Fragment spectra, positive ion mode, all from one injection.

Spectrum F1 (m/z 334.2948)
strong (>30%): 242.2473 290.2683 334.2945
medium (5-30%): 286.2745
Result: Composition C18H40NO4+; not identified further. RT = 0.8 min.
Peak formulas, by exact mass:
- 242.2473 C15H32NO+ (loss of C3H8O3)
- 286.2745 C17H36NO2+ (loss of CH4O2)
- 290.2683 C16H36NO3+ (loss of C2H4O)
- 334.2945 C18H40NO4+ precursor
Chance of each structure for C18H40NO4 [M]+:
- CCCCCCCCCCCC[N+](CCO)(CCO)CC(O)O (in silico), p=10%
- something else, p=90%

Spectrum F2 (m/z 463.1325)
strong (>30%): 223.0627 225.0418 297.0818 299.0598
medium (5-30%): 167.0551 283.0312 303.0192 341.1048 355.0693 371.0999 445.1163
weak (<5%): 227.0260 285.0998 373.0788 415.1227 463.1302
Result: Composition C23H22F3N2O3S+; not identified further. RT = 2.1 min.
Peak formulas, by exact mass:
- 303.0192 C15H6F3N2S+
- 445.1163 C23H20F3N2O2S+ (loss of H2O)
- 463.1302 C23H22F3N2O3S+ precursor

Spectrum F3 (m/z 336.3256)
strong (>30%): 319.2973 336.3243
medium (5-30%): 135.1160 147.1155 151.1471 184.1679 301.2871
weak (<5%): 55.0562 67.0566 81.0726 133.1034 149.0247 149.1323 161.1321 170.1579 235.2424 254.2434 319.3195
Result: Ion formula probably C22H42NO+. RT = 3.9 min.
Peak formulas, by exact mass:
- 135.1160 C10H15+
- 147.1155 C11H15+
- 149.1323 C11H17+
- 151.1471 C11H19+
- 161.1321 C12H17+
- 184.1679 C11H22NO+
- 235.2424 C17H31+
- 301.2871 C22H37+ (loss of H2O + NH3)
- 319.2973 C22H39O+ (loss of NH3)
- 336.3243 C22H42NO+ precursor

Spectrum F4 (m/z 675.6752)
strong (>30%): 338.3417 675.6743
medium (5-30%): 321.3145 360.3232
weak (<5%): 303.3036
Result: Composition C44H87N2O2+; not identified further. Class: Fatty Acyls. RT = 4.6 min.
Peak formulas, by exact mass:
- 303.3036 C22H39+
- 321.3145 C22H41O+
- 338.3417 C22H44NO+
- 360.3232 C24H42NO+
- 675.6743 C44H87N2O2+ precursor

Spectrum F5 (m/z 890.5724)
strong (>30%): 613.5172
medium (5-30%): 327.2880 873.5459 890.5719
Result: Likely formula C46H81O13P ([M+NH4]+, ion C46H85NO13P+). RT = 5.4 min.
Peak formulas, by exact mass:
- 327.2880 C20H39O3+
- 613.5172 C40H69O4+
- 873.5459 C46H82O13P+ (loss of NH3)
- 890.5719 C46H85NO13P+ precursor

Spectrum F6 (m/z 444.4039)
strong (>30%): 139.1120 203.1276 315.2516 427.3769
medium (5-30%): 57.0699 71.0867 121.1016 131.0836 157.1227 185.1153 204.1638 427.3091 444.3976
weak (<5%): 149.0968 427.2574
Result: Composition C26H54NO4+; not identified further. RT = 5.6 min.
Peak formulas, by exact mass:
- 57.0699 C4H9+
- 71.0867 C5H11+
- 121.1016 C9H13+
- 139.1120 C9H15O+
- 149.0968 C10H13O+
- 157.1227 C9H17O2+
- 203.1276 C10H19O4+
- 315.2516 C18H35O4+
- 427.3769 C26H51O4+ (loss of NH3)

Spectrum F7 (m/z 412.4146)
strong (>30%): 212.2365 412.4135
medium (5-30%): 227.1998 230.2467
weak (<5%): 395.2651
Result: Likely formula C26H53NO2 ([M+H]+, ion C26H54NO2+). RT = 5.9 min.
Peak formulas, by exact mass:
- 212.2365 C14H30N+
- 227.1998 C14H27O2+
- 230.2467 C14H32NO+
- 412.4135 C26H54NO2+ precursor
Chance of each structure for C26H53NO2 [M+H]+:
- CCCCCCCCCCCCNCCOC(=O)CCCCCCCCCCC (in silico), p=14%
- something else, p=86%

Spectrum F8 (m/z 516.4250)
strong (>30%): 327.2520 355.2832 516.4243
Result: Likely formula C29H54O6 ([M+NH4]+, ion C29H58NO6+). RT = 5.9 min.
Peak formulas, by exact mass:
- 327.2520 C19H35O4+
- 355.2832 C21H39O4+
- 516.4243 C29H58NO6+ precursor

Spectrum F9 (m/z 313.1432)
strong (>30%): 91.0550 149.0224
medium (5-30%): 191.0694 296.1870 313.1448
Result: Likely formula C19H20O4 ([M+H]+, ion C19H21O4+). Class: Benzene and substituted derivatives. RT = 6.6 min.
Peak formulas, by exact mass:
- 91.0550 C7H7+
- 149.0224 C8H5O3+
- 191.0694 C11H11O3+
- 313.1448 C19H21O4+ precursor
Chance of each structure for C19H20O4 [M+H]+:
- Benzyl butyl phthalate, CCCCOC(=O)c1ccccc1C(=O)OCc1ccccc1, p=30%
- 4-O-benzyl 1-O-butyl benzene-1,4-dicarboxylate, CCCCOC(=O)c1ccc(C(=O)OCc2ccccc2)cc1, p=3%
- something else, p=67%

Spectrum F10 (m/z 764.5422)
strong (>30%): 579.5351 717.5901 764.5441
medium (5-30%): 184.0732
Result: PS 34:0, C40H78NO10P, [M+H]+; phosphatidylserine by its class-specific fragments. RT = 6.6 min.
Peak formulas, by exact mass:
- 579.5351 C37H71O4+
- 764.5441 C40H79NO10P+ precursor

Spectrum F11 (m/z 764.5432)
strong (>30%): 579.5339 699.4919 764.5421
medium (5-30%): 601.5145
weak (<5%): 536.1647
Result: [M+H]+ of PS 34:0, C40H78NO10P (rule-based lipid annotation). RT = 7.0 min.
Peak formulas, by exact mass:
- 579.5339 C37H71O4+
- 699.4919 C39H72O8P+ (loss of CH7NO2)
- 764.5421 C40H79NO10P+ precursor

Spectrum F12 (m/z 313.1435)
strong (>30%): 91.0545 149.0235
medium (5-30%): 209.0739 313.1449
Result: Likely formula C19H20O4 ([M+H]+, ion C19H21O4+). Class: Benzene and substituted derivatives. RT = 7.1 min.
Peak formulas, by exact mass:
- 91.0545 C7H7+
- 149.0235 C8H5O3+
- 313.1449 C19H21O4+ precursor
Chance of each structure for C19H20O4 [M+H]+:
- Benzyl butyl phthalate, CCCCOC(=O)c1ccccc1C(=O)OCc1ccccc1, p=30%
- something else, p=70%

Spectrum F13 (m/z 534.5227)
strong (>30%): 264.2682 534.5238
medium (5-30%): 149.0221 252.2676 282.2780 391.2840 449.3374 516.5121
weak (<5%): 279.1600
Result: Composition C35H68NO2+; not identified further. Class: Sphingolipids. RT = 7.1 min.
Peak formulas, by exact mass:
- 252.2676 C17H34N+
- 264.2682 C18H34N+
- 282.2780 C18H36NO+
- 516.5121 C35H66NO+ (loss of H2O)
- 534.5238 C35H68NO2+ precursor

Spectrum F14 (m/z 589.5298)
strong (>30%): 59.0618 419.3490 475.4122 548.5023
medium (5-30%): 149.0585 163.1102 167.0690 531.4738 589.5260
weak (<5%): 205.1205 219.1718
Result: Composition C37H69N2O3+; not identified further. This ion alone may not settle the call. RT = 8.1 min.
Peak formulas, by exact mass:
- 149.0585 C9H9O2+
- 163.1102 C11H15O+
- 167.0690 C9H11O3+
- 219.1718 C10H23N2O3+
- 419.3490 C27H47O3+
- 475.4122 C31H55O3+
- 531.4738 C35H63O3+ (loss of C2H6N2)
- 548.5023 C35H66NO3+ (loss of C2H3N)
- 589.5260 C37H69N2O3+ precursor

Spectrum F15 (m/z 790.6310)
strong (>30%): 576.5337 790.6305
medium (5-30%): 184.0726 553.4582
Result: Composition C44H89NO8P+; not identified further. RT = 8.2 min.
Peak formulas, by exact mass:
- 184.0726 C5H15NO4P+
- 553.4582 C30H66O6P+
- 576.5337 C37H70NO3+
- 790.6305 C44H89NO8P+ precursor

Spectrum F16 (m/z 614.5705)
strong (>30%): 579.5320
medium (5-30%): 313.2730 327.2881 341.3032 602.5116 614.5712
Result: Ion formula probably C37H76NO5+. RT = 8.5 min.
Peak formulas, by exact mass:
- 313.2730 C19H37O3+
- 327.2881 C20H39O3+
- 341.3032 C21H41O3+
- 579.5320 C37H71O4+ (loss of H2O + NH3)
- 614.5712 C37H76NO5+ precursor

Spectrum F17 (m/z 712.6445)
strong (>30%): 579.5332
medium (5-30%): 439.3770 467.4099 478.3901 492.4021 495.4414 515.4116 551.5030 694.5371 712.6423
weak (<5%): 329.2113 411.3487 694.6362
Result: Ion formula probably C43H86NO6+. RT = 9.5 min.
Peak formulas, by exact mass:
- 411.3487 C25H47O4+
- 439.3770 C27H51O4+
- 467.4099 C29H55O4+
- 495.4414 C31H59O4+
- 551.5030 C35H67O4+
- 579.5332 C37H71O4+
- 694.6362 C43H84NO5+ (loss of H2O)
- 712.6423 C43H86NO6+ precursor

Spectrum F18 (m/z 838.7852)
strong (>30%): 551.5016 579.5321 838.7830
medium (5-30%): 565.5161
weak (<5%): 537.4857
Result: Lipid: TG 49:0 (C52H100O6, [M+NH4]+). RT = 10.7 min.
Peak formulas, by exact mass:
- 551.5016 C35H67O4+
- 565.5161 C36H69O4+
- 579.5321 C37H71O4+
- 838.7830 C52H104NO6+ precursor

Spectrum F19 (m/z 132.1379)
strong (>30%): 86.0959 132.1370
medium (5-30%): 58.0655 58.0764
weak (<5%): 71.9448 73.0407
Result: Composition C7H18NO+; not identified further. RT = 10.8 min.
Peak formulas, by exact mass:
- 58.0655 C3H8N+ (loss of C4H10O)
- 86.0959 C5H12N+ (loss of C2H6O)
- 132.1370 C7H18NO+ precursor

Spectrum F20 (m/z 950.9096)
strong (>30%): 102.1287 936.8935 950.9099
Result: Composition C60H120NO6+; not identified further. RT = 10.9 min.
Peak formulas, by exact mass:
- 936.8935 C59H118NO6+ (loss of CH2)
- 950.9099 C60H120NO6+ precursor

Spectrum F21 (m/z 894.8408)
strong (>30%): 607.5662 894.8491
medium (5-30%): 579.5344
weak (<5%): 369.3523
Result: Likely formula C56H108O6 ([M+NH4]+, ion C56H112NO6+). RT = 11.1 min.
Peak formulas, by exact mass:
- 369.3523 C27H45+
- 579.5344 C37H71O4+
- 607.5662 C39H75O4+
- 894.8491 C56H112NO6+ precursor

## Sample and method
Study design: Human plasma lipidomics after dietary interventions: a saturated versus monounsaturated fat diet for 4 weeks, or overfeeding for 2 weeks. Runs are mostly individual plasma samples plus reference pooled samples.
Sample: run type: pooled QC
Dataset: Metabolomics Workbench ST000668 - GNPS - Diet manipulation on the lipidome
